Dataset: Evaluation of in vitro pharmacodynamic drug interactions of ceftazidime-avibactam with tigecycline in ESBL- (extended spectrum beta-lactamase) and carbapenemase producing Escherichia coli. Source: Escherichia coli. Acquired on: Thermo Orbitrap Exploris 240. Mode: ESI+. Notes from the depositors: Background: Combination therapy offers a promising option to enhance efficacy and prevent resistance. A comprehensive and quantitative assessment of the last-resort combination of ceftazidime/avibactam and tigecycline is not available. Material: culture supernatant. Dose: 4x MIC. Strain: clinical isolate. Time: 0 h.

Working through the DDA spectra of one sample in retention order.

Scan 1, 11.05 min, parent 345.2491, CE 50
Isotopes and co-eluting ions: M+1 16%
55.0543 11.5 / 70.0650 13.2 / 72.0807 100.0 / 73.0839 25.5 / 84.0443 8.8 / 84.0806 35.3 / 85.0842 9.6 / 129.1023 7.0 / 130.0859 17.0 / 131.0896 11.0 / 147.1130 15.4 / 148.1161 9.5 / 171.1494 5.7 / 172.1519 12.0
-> Ion C16H33N4O4+, likely [M+H]+ of C16H32N4O4; structure open.
Possible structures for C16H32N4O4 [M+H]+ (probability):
  valylvalyllysine, CC(C)C(N)C(=O)NC(C(=O)NC(CCCCN)C(=O)O)C(C)C 48%
  none of these 52%
Peak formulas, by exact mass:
  55.0543 C4H7+
  70.0650 C4H8N+
  72.0807 C4H10N+
  84.0443 C4H6NO+
  84.0806 C5H10N+
  129.1023 C6H13N2O+
  130.0859 C6H12NO2+
  147.1130 C6H15N2O2+
  171.1494 C9H19N2O+

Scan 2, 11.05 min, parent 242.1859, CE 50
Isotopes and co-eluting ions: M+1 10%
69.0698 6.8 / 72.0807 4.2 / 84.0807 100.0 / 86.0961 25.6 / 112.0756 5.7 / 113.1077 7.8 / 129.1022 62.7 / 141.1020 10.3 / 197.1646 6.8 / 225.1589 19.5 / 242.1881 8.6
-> Ion C12H24N3O2+, likely [M+H]+ of C12H23N3O2; structure open.
Possible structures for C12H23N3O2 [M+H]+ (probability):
  3-(4-aminobutyl)-6-(2-methylpropyl)piperazine-2,5-dione, CC(C)CC1NC(=O)C(CCCCN)NC1=O 24%
  3-(4-aminobutyl)-6-[(2S)-butan-2-yl]piperazine-2,5-dione, CCC(C)C1NC(=O)C(CCCCN)NC1=O (in silico) 4%
  none of these 72%
Peak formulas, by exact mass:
  69.0698 C5H9+
  72.0807 C4H10N+
  84.0807 C5H10N+
  86.0961 C5H12N+
  112.0756 C6H10NO+
  113.1077 C6H13N2+
  129.1022 C6H13N2O+
  141.1020 C7H13N2O+
  197.1646 C11H21N2O+ (loss of CH3NO)
  225.1589 C12H21N2O2+ (loss of NH3)
  242.1881 C12H24N3O2+ (precursor)

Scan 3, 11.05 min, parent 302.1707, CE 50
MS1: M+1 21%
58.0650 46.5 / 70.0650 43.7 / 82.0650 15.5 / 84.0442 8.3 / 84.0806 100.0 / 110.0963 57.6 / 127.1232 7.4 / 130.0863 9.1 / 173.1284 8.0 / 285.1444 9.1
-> Ion C13H24N3O5+, likely [M+H]+ of C13H23N3O5; structure open.
Peak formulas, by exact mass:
  58.0650 C3H8N+
  70.0650 C4H8N+
  82.0650 C5H8N+
  84.0442 C4H6NO+
  84.0806 C5H10N+
  110.0963 C7H12N+
  127.1232 C7H15N2+
  130.0863 C6H12NO2+
  173.1284 C8H17N2O2+
  285.1444 C13H21N2O5+ (loss of NH3)

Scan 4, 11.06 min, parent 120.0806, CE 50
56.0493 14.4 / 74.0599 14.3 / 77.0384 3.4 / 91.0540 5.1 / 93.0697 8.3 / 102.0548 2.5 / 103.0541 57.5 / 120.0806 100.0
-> The ion is C8H10N+. Possibly formed in the source.
Peak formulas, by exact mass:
  56.0493 C3H6N+ (loss of C5H4)
  77.0384 C6H5+ (loss of C2H5N)
  91.0540 C7H7+ (loss of CH3N)
  93.0697 C7H9+ (loss of HCN)
  103.0541 C8H7+ (loss of NH3)
  120.0806 C8H10N+ (precursor)

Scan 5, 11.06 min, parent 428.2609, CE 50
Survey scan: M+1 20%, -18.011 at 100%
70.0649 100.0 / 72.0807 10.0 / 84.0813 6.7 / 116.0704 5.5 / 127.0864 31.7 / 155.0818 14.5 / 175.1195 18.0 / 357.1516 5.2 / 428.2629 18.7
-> Ion C18H34N7O5+, likely [M+H]+ of C18H33N7O5; structure open. Likely class: Polypeptides.
Possible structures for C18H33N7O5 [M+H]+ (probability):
  CC(C)C(NC(=O)C(CCCN=C(N)N)NC(=O)C1CCCN1C(=O)CN)C(=O)O 10%
  CC(C)C(NC(=O)C1CCCN1C(=O)CN)C(=O)NC(CCCNC(=N)N)C(=O)O (in silico) 4%
  none of these 86%
Peak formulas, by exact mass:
  70.0649 C4H8N+
  72.0807 C4H10N+
  84.0813 C5H10N+
  116.0704 C5H10NO2+
  127.0864 C6H11N2O+
  155.0818 C7H11N2O2+
  175.1195 C6H15N4O2+
  428.2629 C18H34N7O5+ (precursor)
